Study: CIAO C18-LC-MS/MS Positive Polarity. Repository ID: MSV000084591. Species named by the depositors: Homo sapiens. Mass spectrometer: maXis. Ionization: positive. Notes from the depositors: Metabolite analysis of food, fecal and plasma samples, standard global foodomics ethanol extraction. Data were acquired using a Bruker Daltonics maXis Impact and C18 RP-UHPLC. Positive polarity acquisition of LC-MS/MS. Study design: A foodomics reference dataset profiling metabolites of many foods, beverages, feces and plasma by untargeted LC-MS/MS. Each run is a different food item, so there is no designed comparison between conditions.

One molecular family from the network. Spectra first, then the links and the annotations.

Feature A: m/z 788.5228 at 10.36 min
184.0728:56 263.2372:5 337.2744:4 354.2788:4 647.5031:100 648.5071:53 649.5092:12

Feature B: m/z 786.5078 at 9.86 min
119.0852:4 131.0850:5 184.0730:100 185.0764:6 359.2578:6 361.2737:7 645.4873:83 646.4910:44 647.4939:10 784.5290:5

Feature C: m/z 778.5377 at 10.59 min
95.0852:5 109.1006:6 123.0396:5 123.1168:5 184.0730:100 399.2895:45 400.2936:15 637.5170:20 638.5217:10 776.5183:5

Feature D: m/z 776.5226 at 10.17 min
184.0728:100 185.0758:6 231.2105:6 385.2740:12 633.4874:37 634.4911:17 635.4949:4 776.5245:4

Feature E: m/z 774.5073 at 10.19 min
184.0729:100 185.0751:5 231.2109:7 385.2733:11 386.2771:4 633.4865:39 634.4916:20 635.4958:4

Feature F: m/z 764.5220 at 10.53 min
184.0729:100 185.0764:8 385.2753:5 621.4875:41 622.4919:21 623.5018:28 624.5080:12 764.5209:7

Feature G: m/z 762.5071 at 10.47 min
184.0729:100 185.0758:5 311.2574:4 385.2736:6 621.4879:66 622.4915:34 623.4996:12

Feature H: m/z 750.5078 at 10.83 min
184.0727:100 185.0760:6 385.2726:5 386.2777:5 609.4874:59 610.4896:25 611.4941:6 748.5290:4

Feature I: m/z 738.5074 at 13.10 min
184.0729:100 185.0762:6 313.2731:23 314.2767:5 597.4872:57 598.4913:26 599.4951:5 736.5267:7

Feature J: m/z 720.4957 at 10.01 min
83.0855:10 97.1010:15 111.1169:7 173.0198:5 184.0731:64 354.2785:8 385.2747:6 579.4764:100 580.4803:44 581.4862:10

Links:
D = E +H2 (2.0154)
D = F +C (12.0006)
E = G +C (12.0002)
E = H +C2 (23.9995)
C = E +H4 (4.0305)
A = G +C2H2 (26.0157)
B = G +C2 (24.0007)
G = J +C2H2O (42.0114)
H = I +C (12.0004)

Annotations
D: Fragment formulas: 633.4874 C42H65O4+, 385.2740 C25H37O3+. Lipid: PC 36:7 (C44H74NO8P, [M+H]+).
E: The ion is best explained as C44H73NO8P+.
F: Ion formula C43H75NO8P+; adduct and structure open.
G: Ion formula C43H73NO8P+; adduct and structure open.
H: Ion formula C42H73NO8P+; adduct and structure open. Class: Glycerophospholipids.
C: Ion formula C44H77NO8P+; adduct and structure open.
A: Ion formula C45H75NO8P+; adduct and structure open.
B: Main product ions: 645.4873 C43H65O4+, 361.2737 C23H37O3+, 359.2578 C23H35O3+. Ion formula C45H73NO8P+; adduct and structure open.
J: Ion formula C41H71NO7P+; adduct and structure open.
I: Ion formula C41H73NO8P+; adduct and structure open.
